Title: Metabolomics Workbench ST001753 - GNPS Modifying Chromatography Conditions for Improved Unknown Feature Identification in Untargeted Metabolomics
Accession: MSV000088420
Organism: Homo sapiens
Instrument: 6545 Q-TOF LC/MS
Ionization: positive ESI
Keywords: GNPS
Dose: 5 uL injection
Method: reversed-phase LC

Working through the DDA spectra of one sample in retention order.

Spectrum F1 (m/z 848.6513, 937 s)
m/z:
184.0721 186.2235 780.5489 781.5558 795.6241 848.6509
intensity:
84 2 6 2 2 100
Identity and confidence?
Lipid: PC O-42:6 (C50H90NO7P, [M+H]+). Sum composition; the individual chains are not resolved.
Peak formulas, by exact mass: 184.0721 = C5H15NO4P+ | 848.6509 = C50H91NO7P+ (precursor)

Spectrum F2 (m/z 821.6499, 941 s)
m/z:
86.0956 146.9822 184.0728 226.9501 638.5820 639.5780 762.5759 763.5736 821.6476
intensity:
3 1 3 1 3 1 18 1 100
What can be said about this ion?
Likely formula C46H91N2O6P ([M+Na]+, ion C46H91N2NaO6P+). Likely class: Sphingolipids.
Peak formulas, by exact mass: 86.0956 = C5H12N+ | 146.9822 = C2H5NaO4P+ | 638.5820 = C41H77NNaO2+ | 762.5759 = C43H82NNaO6P+ | 763.5736 = C42H81N2NaO6P+ | 821.6476 = C46H91N2NaO6P+ (precursor)

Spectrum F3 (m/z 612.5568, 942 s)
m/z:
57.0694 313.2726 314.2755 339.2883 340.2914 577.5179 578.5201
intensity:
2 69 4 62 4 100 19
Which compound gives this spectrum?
DG 16:0_18:1, C37H70O5, [M+NH4]+; diacylglycerol by its class-specific fragments. Double-bond positions are not determined.
Peak formulas, by exact mass: 313.2726 = C19H37O3+ | 339.2883 = C21H39O3+ | 577.5179 = C37H69O4+

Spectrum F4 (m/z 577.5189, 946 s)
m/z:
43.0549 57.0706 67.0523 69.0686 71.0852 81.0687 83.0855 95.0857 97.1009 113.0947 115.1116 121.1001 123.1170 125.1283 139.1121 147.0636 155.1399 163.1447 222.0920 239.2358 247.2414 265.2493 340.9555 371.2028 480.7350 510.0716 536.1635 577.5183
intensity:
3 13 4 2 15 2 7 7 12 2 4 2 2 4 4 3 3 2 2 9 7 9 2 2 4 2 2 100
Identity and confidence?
Composition C37H69O4+; not identified further. Likely class: Glycerolipids.
Peak formulas, by exact mass: 43.0549 = C3H7+ | 57.0706 = C4H9+ | 71.0852 = C5H11+ | 81.0687 = C6H9+ | 83.0855 = C6H11+ | 95.0857 = C7H11+ | 97.1009 = C7H13+ | 115.1116 = C7H15O+ | 121.1001 = C9H13+ | 123.1170 = C9H15+ | 139.1121 = C9H15O+ | 239.2358 = C16H31O+ | 247.2414 = C18H31+ | 577.5183 = C37H69O4+ (precursor)

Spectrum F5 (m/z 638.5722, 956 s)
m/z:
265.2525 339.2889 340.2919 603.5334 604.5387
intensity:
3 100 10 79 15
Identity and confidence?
Lipid: DG 18:1_18:1 (C39H72O5, [M+NH4]+). Double-bond positions are not determined.
Peak formulas, by exact mass: 339.2889 = C21H39O3+ | 603.5334 = C39H71O4+

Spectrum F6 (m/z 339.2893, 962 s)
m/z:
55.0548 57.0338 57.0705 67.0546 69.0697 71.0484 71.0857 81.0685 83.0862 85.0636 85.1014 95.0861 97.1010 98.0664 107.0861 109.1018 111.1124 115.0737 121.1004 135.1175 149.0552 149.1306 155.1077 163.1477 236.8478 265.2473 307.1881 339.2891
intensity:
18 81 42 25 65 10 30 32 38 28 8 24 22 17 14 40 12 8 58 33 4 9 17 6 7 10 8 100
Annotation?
Composition C21H39O3+; not identified further. Likely class: Glycerolipids.
Peak formulas, by exact mass: 55.0548 = C4H7+ | 57.0338 = C3H5O+ | 57.0705 = C4H9+ | 67.0546 = C5H7+ | 69.0697 = C5H9+ | 71.0484 = C4H7O+ | 71.0857 = C5H11+ | 83.0862 = C6H11+ | 85.1014 = C6H13+ | 95.0861 = C7H11+ | 97.1010 = C7H13+ | 107.0861 = C8H11+ | 109.1018 = C8H13+ | 121.1004 = C9H13+ | 135.1175 = C10H15+ | 163.1477 = C12H19+ | 339.2891 = C21H39O3+ (precursor)

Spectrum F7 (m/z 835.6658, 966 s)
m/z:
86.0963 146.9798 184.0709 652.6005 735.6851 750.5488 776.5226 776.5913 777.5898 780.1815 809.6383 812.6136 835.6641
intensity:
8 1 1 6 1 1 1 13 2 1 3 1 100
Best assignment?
[M+Na]+ of SM 42:2;O2, C47H93N2O6P.
Peak formulas, by exact mass: 86.0963 = C5H12N+ | 776.5913 = C44H84NNaO6P+ | 777.5898 = C43H83N2NaO6P+ | 835.6641 = C47H93N2NaO6P+ (precursor)

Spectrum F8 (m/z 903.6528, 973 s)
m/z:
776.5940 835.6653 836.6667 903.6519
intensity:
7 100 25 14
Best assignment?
Unassigned.

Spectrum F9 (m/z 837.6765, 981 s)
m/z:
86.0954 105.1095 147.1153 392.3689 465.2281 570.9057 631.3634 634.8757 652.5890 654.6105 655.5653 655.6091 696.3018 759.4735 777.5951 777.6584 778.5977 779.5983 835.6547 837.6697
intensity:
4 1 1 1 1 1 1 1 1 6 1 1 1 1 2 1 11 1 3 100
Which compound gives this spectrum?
Not annotated.

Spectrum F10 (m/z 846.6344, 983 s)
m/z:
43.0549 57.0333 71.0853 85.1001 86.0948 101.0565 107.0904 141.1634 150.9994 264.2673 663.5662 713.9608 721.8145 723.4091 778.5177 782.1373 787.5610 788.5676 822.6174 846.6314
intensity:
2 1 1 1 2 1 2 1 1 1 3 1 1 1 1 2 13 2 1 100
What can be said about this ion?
Likely formula C48H90NO7P ([M+Na]+, ion C48H90NNaO7P+). Likely class: Glycerophospholipids.
Peak formulas, by exact mass: 43.0549 = C3H7+ | 57.0333 = C3H5O+ | 71.0853 = C5H11+ | 85.1001 = C6H13+ | 150.9994 = C5H4NaO4+ | 264.2673 = C18H34N+ | 787.5610 = C45H81NaO7P+ | 788.5676 = C45H82NaO7P+• | 846.6314 = C48H90NNaO7P+ (precursor)

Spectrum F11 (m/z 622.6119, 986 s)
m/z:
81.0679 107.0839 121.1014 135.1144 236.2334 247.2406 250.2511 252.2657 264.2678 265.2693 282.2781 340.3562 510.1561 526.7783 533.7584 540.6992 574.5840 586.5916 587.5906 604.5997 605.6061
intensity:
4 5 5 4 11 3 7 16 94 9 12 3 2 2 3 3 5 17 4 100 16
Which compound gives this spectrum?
[M+H]+ of Cer 18:1;O2/22:0, C40H79NO3 (rule-based lipid annotation). Double-bond positions are not determined.
Peak formulas, by exact mass: 121.1014 = C9H13+ | 264.2678 = C18H34N+ | 282.2781 = C18H36NO+ | 586.5916 = C40H76NO+ | 604.5997 = C40H78NO2+

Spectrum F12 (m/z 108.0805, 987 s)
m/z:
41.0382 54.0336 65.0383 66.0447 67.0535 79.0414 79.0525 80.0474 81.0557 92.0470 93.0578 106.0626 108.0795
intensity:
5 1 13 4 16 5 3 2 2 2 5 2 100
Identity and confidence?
Putatively 2,6-Dimethylpyridine (C7H9N, [M+H]+): Cc1cccc(C)n1 The isomer 3,5-Dimethylpyridine (Cc1cncc(C)c1) fits about as well. Compound class: Organoheterocyclic compounds > Pyridines and derivatives.
Peak formulas, by exact mass: 41.0382 = C3H5+ | 65.0383 = C5H5+ | 67.0535 = C5H7+ | 93.0578 = C6H7N+• | 108.0795 = C7H10N+ (precursor)

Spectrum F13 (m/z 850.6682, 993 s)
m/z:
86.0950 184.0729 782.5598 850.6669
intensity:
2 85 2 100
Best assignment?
ether phosphatidylcholine; PC O-42:5; C50H92NO7P; [M+H]+. Only the total of carbons and double bonds is known.
Peak formulas, by exact mass: 184.0729 = C5H15NO4P+ | 850.6669 = C50H93NO7P+ (precursor)

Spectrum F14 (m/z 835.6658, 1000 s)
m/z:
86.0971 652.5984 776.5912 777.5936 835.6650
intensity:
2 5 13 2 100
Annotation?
[M+Na]+ of SM 42:2;O2, C47H93N2O6P.
Peak formulas, by exact mass: 86.0971 = C5H12N+ | 652.5984 = C42H79NNaO2+ | 776.5912 = C44H84NNaO6P+ | 835.6650 = C47H93N2NaO6P+ (precursor)

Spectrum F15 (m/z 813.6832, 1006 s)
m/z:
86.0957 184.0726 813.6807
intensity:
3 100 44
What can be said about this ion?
Likely formula C47H93N2O6P ([M+H]+, ion C47H94N2O6P+). Likely class: Sphingolipids.
Peak formulas, by exact mass: 184.0726 = C5H15NO4P+ | 813.6807 = C47H94N2O6P+ (precursor)

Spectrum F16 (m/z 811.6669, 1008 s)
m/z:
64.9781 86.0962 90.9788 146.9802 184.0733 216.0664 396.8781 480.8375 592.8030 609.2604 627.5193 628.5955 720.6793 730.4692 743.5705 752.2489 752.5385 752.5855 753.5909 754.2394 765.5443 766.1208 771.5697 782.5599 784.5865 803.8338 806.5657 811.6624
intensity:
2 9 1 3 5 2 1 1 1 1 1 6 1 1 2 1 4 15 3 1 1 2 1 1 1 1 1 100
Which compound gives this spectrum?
No annotation.

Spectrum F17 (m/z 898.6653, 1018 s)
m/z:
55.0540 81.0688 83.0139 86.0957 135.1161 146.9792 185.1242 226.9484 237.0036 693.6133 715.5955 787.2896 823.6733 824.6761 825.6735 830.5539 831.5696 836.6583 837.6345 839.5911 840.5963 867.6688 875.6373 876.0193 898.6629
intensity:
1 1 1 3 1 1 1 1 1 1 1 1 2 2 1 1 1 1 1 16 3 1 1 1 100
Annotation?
Likely formula C52H94NO7P ([M+Na]+, ion C52H94NNaO7P+). Likely class: Glycerophospholipids.
Peak formulas, by exact mass: 55.0540 = C4H7+ | 81.0688 = C6H9+ | 86.0957 = C5H12N+ | 135.1161 = C10H15+ | 839.5911 = C49H85NaO7P+ | 898.6629 = C52H94NNaO7P+ (precursor)

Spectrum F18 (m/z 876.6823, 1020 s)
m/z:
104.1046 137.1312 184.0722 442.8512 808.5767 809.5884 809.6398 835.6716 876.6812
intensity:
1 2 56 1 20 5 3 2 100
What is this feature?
Lipid: PC O-44:6 (C52H94NO7P, [M+H]+).
Peak formulas, by exact mass: 184.0722 = C5H15NO4P+ | 809.6398 = C48H90O7P+ | 876.6812 = C52H95NO7P+ (precursor)

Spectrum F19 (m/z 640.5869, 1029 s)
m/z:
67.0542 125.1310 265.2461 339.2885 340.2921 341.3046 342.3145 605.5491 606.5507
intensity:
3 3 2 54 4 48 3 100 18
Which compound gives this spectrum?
Lipid: DG 18:0_18:1 (C39H74O5, [M+NH4]+). Chain lengths come from the fragments; sn-positions and double-bond positions are open.
Peak formulas, by exact mass: 339.2885 = C21H39O3+ | 341.3046 = C21H41O3+ | 605.5491 = C39H73O4+

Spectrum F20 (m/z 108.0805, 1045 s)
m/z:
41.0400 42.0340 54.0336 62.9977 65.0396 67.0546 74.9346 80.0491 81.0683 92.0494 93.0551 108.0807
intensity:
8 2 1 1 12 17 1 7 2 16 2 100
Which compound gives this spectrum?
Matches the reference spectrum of 2,6-Dimethylpyridine. Formula C7H9N, ion [M+H]+, structure Cc1cccc(C)n1. (Organoheterocyclic compounds > Pyridines and derivatives).
Peak formulas, by exact mass: 42.0340 = C2H4N+ | 67.0546 = C5H7+ | 80.0491 = C5H6N+ | 92.0494 = C6H6N+ | 108.0807 = C7H10N+ (precursor)

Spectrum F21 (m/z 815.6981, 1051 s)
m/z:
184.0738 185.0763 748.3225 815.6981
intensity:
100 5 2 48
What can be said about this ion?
Fragments are those of a sphingomyelin. Mass fits SM 42:1;O2, C47H95N2O6P, as [M+H]+. Only the total of carbons and double bonds is known.
Peak formulas, by exact mass: 184.0738 = C5H15NO4P+ | 815.6981 = C47H96N2O6P+ (precursor)

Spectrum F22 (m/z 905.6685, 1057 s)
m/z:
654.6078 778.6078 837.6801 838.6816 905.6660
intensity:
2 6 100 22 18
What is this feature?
Not annotated.

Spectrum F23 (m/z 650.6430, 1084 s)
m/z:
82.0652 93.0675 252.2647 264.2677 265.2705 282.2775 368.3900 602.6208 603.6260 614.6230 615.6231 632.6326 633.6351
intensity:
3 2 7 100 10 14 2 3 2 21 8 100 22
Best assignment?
Level 3: Cer 18:1;O2/24:0 | C42H83NO3 | [M+H]+.
Peak formulas, by exact mass: 264.2677 = C18H34N+ | 282.2775 = C18H36NO+ | 614.6230 = C42H80NO+ | 632.6326 = C42H82NO2+

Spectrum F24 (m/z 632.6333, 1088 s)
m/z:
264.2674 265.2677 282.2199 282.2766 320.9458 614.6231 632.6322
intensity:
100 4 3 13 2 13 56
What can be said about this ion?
Composition C42H82NO2+; not identified further. Likely class: Sphingolipids.
Peak formulas, by exact mass: 264.2674 = C18H34N+ | 614.6231 = C42H80NO+ | 632.6322 = C42H82NO2+ (precursor)

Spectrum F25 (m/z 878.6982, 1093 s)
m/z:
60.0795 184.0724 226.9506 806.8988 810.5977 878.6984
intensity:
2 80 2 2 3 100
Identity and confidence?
Level 3: PC O-44:5 | C52H96NO7P | [M+H]+.
Peak formulas, by exact mass: 184.0724 = C5H15NO4P+ | 878.6984 = C52H97NO7P+ (precursor)
